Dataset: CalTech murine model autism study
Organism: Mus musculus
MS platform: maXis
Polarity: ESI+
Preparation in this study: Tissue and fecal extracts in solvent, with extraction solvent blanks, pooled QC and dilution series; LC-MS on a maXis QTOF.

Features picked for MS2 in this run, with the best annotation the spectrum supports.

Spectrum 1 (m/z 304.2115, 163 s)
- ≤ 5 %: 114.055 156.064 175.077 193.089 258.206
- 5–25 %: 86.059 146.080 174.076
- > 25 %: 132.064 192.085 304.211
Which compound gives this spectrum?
Likely formula C15H29NO5 ([M+H]+, ion C15H30NO5+). (p = 1.00).
Assigned peaks: 86.059 C4H8NO+; 114.055 C5H8NO2+; 132.064 C5H10NO3+; 146.080 C6H12NO3+; 156.064 C7H10NO3+; 174.076 C7H12NO4+; 192.085 C7H14NO5+; 258.206 C14H28NO3+ (loss of CH2O2); 304.211 precursor

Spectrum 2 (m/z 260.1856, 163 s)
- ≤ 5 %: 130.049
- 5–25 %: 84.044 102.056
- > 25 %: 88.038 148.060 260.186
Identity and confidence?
Ion formula C13H26NO4+; adduct and structure open. (p = 1.00).
Assigned peaks: 84.044 C4H6NO+; 88.038 C3H6NO2+; 102.056 C4H8NO2+; 130.049 C5H8NO3+; 148.060 C5H10NO4+; 260.186 precursor

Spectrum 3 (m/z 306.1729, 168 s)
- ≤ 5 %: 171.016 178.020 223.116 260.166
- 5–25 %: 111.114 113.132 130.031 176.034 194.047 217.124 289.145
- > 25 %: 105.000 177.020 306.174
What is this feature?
C14H28NO4S+ fits the precursor and fragments; [M+H]+ of C14H27NO4S. Structure not assigned.
Assigned peaks: 105.000 C3H5O2S+; 113.132 C8H17+; 130.031 C5H8NOS+; 177.020 C6H9O4S+; 194.047 C6H12NO4S+; 217.124 C11H21O2S+ (loss of C3H7NO2); 223.116 C13H19OS+ (loss of CH9NO3); 260.166 C13H26NO2S+ (loss of CH2O2); 289.145 C14H25O4S+ (loss of NH3); 306.174 precursor

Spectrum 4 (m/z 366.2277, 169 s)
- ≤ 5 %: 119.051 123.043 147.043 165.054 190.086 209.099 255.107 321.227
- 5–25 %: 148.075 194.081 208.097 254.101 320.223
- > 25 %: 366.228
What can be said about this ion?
Likely formula C20H31NO5 ([M+H]+, ion C20H32NO5+). Likely class: Carboxylic acids and derivatives. (p = 0.97).
Assigned peaks: 123.043 C7H7O2+; 147.043 C9H7O2+; 148.075 C9H10NO+; 165.054 C9H9O3+; 190.086 C11H12NO2+; 194.081 C10H12NO3+; 208.097 C11H14NO3+; 254.101 C12H16NO5+; 320.223 C19H30NO3+ (loss of CH2O2); 366.228 precursor

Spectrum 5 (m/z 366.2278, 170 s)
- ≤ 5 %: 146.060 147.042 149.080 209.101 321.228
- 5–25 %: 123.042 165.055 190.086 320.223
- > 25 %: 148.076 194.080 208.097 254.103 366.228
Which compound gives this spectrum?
Likely formula C20H31NO5 ([M+H]+, ion C20H32NO5+). (p = 0.96).
Assigned peaks: 146.060 C9H8NO+; 148.076 C9H10NO+; 165.055 C9H9O3+; 190.086 C11H12NO2+; 194.080 C10H12NO3+; 208.097 C11H14NO3+; 254.103 C12H16NO5+; 320.223 C19H30NO3+ (loss of CH2O2); 366.228 precursor

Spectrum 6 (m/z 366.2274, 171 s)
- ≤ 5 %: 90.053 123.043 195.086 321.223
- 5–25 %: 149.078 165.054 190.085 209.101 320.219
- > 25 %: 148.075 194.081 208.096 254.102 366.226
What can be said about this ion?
Likely formula C20H31NO5 ([M+H]+, ion C20H32NO5+). (p = 0.96).
Assigned peaks: 123.043 C7H7O2+; 148.075 C9H10NO+; 165.054 C9H9O3+; 190.085 C11H12NO2+; 194.081 C10H12NO3+; 208.096 C11H14NO3+; 254.102 C12H16NO5+; 320.219 C19H30NO3+ (loss of CH2O2); 366.226 precursor

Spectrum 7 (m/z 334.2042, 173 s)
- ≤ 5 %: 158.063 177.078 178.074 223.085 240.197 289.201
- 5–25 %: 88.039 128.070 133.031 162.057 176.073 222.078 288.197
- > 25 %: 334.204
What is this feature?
Likely formula C16H31NO4S ([M+H]+, ion C16H32NO4S+). (p = 0.98).
Assigned peaks: 88.039 C3H6NO2+; 128.070 C6H10NO2+; 133.031 C5H9O2S+; 158.063 C7H12NOS+; 162.057 C6H12NO2S+; 176.073 C7H14NO2S+; 222.078 C8H16NO4S+; 240.197 C14H26NO2+ (loss of C2H6O2S); 288.197 C15H30NO2S+ (loss of CH2O2); 334.204 precursor

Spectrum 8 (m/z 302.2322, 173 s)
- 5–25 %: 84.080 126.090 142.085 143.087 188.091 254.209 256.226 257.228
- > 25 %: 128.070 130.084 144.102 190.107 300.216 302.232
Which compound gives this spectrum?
Ion formula C16H32NO4+; adduct and structure open. (p = 0.97).
Assigned peaks: 84.080 C5H10N+; 126.090 C7H12NO+; 128.070 C6H10NO2+; 142.085 C7H12NO2+; 144.102 C7H14NO2+; 188.091 C8H14NO4+; 190.107 C8H16NO4+; 254.209 C15H28NO2+ (loss of CH4O2); 256.226 C15H30NO2+ (loss of CH2O2); 302.232 precursor

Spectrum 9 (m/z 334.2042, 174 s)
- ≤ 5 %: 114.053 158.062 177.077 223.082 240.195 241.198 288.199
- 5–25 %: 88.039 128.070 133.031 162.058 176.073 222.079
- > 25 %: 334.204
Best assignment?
Likely formula C16H31NO4S ([M+H]+, ion C16H32NO4S+). (p = 0.99).
Assigned peaks: 88.039 C3H6NO2+; 128.070 C6H10NO2+; 133.031 C5H9O2S+; 158.062 C7H12NOS+; 162.058 C6H12NO2S+; 176.073 C7H14NO2S+; 222.079 C8H16NO4S+; 240.195 C14H26NO2+ (loss of C2H6O2S); 241.198 C15H29S+ (loss of CH3NO4); 288.199 C15H30NO2S+ (loss of CH2O2); 334.204 precursor

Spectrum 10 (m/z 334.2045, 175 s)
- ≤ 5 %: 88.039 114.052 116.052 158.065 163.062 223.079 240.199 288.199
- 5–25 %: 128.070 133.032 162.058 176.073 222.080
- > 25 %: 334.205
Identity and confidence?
Likely formula C16H31NO4S ([M+H]+, ion C16H32NO4S+). (p = 0.98).
Assigned peaks: 88.039 C3H6NO2+; 116.052 C5H10NS+; 128.070 C6H10NO2+; 133.032 C5H9O2S+; 162.058 C6H12NO2S+; 176.073 C7H14NO2S+; 222.080 C8H16NO4S+; 288.199 C15H30NO2S+ (loss of CH2O2)

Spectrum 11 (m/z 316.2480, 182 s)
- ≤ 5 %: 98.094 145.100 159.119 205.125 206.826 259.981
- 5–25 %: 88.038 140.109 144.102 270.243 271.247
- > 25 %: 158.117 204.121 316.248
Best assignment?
Ion formula C17H34NO4+; adduct and structure open. (p = 1.00).
Assigned peaks: 88.038 C3H6NO2+; 144.102 C7H14NO2+; 145.100 C11H13+; 158.117 C8H16NO2+; 204.121 C9H18NO4+; 270.243 C16H32NO2+ (loss of CH2O2); 316.248 precursor

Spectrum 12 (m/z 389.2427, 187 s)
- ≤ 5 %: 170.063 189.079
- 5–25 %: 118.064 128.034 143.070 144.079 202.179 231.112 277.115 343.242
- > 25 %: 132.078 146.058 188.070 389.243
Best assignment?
Likely formula C22H32N2O4 ([M+H]+, ion C22H33N2O4+). (p = 0.94).
Assigned peaks: 118.064 C8H8N+; 128.034 C5H6NO3+; 143.070 C7H11O3+; 144.079 C10H10N+; 188.070 C11H10NO2+; 202.179 C11H24NO2+; 231.112 C13H15N2O2+; 389.243 precursor
Structure candidates for C22H32N2O4 [M+H]+, most likely first: 0.09 CCCCCCCCOC(=O)CCNC(Cc1c[nH]c2ccccc12)C(=O)O (in silico); 0.08 CCCCC(CC)COC(=O)CCNC(Cc1c[nH]c2ccccc12)C(=O)O (in silico); 0.83 none of these

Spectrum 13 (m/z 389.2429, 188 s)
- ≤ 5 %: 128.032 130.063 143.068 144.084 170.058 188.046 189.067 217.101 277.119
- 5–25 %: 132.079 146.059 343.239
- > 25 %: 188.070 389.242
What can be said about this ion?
Likely formula C22H32N2O4 ([M+H]+, ion C22H33N2O4+). (p = 0.92).
Assigned peaks: 132.079 C9H10N+; 146.059 C9H8NO+; 170.058 C11H8NO+; 188.070 C11H10NO2+; 189.067 C10H9N2O2+; 277.119 C14H17N2O4+; 343.239 C21H31N2O2+ (loss of CH2O2); 389.242 precursor
Structure candidates for C22H32N2O4 [M+H]+, most likely first: 0.09 CCCCCCCCOC(=O)CCNC(Cc1c[nH]c2ccccc12)C(=O)O (in silico); 0.08 CCCCC(CC)COC(=O)CCNC(Cc1c[nH]c2ccccc12)C(=O)O (in silico); 0.83 none of these

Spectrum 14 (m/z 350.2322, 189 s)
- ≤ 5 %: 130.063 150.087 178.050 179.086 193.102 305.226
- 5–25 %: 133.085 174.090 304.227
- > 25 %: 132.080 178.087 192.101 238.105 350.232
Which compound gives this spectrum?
Likely formula C20H31NO4 ([M+H]+, ion C20H32NO4+). Likely class: Carboxylic acids and derivatives. (p = 0.96).
Assigned peaks: 132.080 C9H10N+; 174.090 C11H12NO+; 178.050 C9H8NO3+; 178.087 C10H12NO2+; 179.086 C14H11+; 192.101 C11H14NO2+; 238.105 C12H16NO4+; 304.227 C19H30NO2+ (loss of CH2O2); 350.232 precursor
Structure candidates for C20H31NO4 [M+H]+, most likely first: 0.16 CCCCC(CC)COC(=O)CCNC(Cc1ccccc1)C(=O)O (in silico); 0.84 none of these

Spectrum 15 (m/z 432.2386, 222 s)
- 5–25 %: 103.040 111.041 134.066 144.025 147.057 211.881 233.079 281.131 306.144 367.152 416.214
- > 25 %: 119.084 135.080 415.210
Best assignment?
Ion formula C24H34NO6+; adduct and structure open. (p = 0.91).
Assigned peaks: 103.040 C4H7O3+; 119.084 C9H11+; 135.080 C9H11O+; 233.079 C13H13O4+; 415.210 C24H31O6+ (loss of NH3)

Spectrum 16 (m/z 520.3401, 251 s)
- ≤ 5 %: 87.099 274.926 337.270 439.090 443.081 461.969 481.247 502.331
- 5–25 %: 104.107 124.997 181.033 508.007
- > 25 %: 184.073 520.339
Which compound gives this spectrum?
lysophosphatidylcholine; LPC 18:2; C26H50NO7P; [M+H]+.
Assigned peaks: 104.107 C5H14NO+; 184.073 C5H15NO4P+; 502.331 C26H49NO6P+ (loss of H2O); 520.339 precursor

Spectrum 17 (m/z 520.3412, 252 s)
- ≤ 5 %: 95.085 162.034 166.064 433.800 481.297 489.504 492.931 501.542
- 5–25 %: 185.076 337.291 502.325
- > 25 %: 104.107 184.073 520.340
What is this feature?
lysophosphatidylcholine; LPC 18:2; C26H50NO7P; [M+H]+.
Assigned peaks: 95.085 C7H11+; 104.107 C5H14NO+; 184.073 C5H15NO4P+; 502.325 C26H49NO6P+ (loss of H2O); 520.340 precursor

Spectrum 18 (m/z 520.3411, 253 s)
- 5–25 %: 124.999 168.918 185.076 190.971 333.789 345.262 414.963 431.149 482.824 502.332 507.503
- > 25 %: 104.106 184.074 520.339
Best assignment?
LPC 18:2, C26H50NO7P, [M+H]+; lysophosphatidylcholine by its class-specific fragments. The chain is known only by its carbons and double bonds.
Assigned peaks: 104.106 C5H14NO+; 124.999 C2H6O4P+; 520.339 precursor

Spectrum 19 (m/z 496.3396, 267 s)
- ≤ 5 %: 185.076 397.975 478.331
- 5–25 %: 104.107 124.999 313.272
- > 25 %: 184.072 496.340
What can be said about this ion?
[M+H]+ of LPC 16:0, C24H50NO7P (rule-based lipid annotation). The spectrum gives chain length, not branching or attachment site.
Assigned peaks: 104.107 C5H14NO+; 124.999 C2H6O4P+; 184.072 C5H15NO4P+; 313.272 C19H37O3+; 478.331 C24H49NO6P+ (loss of H2O); 496.340 precursor

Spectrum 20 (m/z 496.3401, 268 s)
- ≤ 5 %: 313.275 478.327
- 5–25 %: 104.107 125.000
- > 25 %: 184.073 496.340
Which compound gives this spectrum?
Lipid: LPC 16:0 (C24H50NO7P, [M+H]+).
Assigned peaks: 104.107 C5H14NO+; 125.000 C2H6O4P+; 184.073 C5H15NO4P+; 313.275 C19H37O3+; 478.327 C24H49NO6P+ (loss of H2O); 496.340 precursor

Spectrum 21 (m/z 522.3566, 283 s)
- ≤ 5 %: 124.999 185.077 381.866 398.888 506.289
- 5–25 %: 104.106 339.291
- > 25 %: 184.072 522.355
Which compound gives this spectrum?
Fragments are those of a lysophosphatidylcholine. Mass fits LPC 18:1, C26H52NO7P, as [M+H]+.
Assigned peaks: 104.106 C5H14NO+; 124.999 C2H6O4P+; 184.072 C5H15NO4P+; 339.291 C21H39O3+; 522.355 precursor

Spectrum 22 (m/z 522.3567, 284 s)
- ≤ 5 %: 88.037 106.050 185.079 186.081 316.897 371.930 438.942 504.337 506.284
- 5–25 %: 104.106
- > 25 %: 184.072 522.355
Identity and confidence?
lysophosphatidylcholine; LPC 18:1; C26H52NO7P; [M+H]+.
Assigned peaks: 104.106 C5H14NO+; 106.050 C3H8NO3+; 184.072 C5H15NO4P+; 185.079 C9H13O4+; 522.355 precursor

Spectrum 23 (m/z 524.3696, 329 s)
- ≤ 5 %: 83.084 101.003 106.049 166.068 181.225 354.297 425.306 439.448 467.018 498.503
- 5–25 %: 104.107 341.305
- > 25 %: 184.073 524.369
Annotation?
lysophosphatidylcholine; LPC 18:0; C26H54NO7P; [M+H]+. The spectrum gives chain length, not branching or attachment site.
Assigned peaks: 83.084 C6H11+; 104.107 C5H14NO+; 106.049 C3H8NO3+; 184.073 C5H15NO4P+; 341.305 C21H41O3+; 354.297 C21H40NO3+; 524.369 precursor

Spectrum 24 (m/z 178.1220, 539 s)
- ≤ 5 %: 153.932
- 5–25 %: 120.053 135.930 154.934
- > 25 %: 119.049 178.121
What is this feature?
Ion formula C11H16NO+; adduct and structure open. (p = 0.98).
Assigned peaks: 119.049 C8H7O+ (loss of C3H9N); 178.121 precursor

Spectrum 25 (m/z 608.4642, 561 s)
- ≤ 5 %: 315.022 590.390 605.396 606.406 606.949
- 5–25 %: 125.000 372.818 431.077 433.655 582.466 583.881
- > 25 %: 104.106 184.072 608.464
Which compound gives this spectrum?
lysophosphatidylcholine; LPC 24:0; C32H66NO7P; [M+H]+.
Assigned peaks: 104.106 C5H14NO+; 125.000 C2H6O4P+; 184.072 C5H15NO4P+; 608.464 precursor

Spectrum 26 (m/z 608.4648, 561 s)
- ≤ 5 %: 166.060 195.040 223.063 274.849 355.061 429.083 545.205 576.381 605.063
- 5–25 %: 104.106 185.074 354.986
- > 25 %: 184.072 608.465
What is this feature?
lysophosphatidylcholine; LPC 24:0; C32H66NO7P; [M+H]+.
Assigned peaks: 104.106 C5H14NO+; 184.072 C5H15NO4P+; 195.040 C6H12O5P+; 608.465 precursor

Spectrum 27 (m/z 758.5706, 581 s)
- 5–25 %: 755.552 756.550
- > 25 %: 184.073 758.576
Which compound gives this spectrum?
Lipid PC 34:2 (C42H80NO8P, [M+H]+); chains and positions are not fixed. (p = 0.91).
Assigned peaks: 184.073 C5H15NO4P+; 758.576 precursor

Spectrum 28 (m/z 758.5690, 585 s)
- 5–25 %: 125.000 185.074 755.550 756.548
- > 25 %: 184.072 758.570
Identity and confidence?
Fragments are those of a phosphatidylcholine. Mass fits PC 34:2, C42H80NO8P, as [M+H]+.
Assigned peaks: 125.000 C2H6O4P+; 184.072 C5H15NO4P+; 758.570 precursor

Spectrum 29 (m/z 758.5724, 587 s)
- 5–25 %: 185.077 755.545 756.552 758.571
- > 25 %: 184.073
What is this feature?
Lipid PC 34:2 (C42H80NO8P, [M+H]+); chains and positions are not fixed. (p = 0.90).
Assigned peaks: 184.073 C5H15NO4P+; 758.571 precursor

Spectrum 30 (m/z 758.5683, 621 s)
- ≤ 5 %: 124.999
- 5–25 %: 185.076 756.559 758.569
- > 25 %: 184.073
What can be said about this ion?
Level 3: PC 34:2 | C42H80NO8P | [M+H]+.
Assigned peaks: 124.999 C2H6O4P+; 184.073 C5H15NO4P+; 758.569 precursor

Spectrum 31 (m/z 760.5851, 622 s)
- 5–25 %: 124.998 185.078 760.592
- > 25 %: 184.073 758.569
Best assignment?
Fragments are those of a phosphatidylcholine. Mass fits PC 34:1, C42H82NO8P, as [M+H]+.
Assigned peaks: 184.073 C5H15NO4P+; 760.592 precursor

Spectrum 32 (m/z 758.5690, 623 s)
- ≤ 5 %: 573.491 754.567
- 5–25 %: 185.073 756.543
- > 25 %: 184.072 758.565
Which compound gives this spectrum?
Fragments are those of a phosphatidylcholine. Mass fits PC 34:2, C42H80NO8P, as [M+H]+.
Assigned peaks: 184.072 C5H15NO4P+; 758.565 precursor

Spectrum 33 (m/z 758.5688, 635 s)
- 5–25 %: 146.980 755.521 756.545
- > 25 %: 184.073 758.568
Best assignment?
Likely formula C42H80NO8P ([M+H]+, ion C42H81NO8P+). Likely class: Glycerophospholipids. (p = 0.95).
Assigned peaks: 184.073 C5H15NO4P+; 758.568 precursor
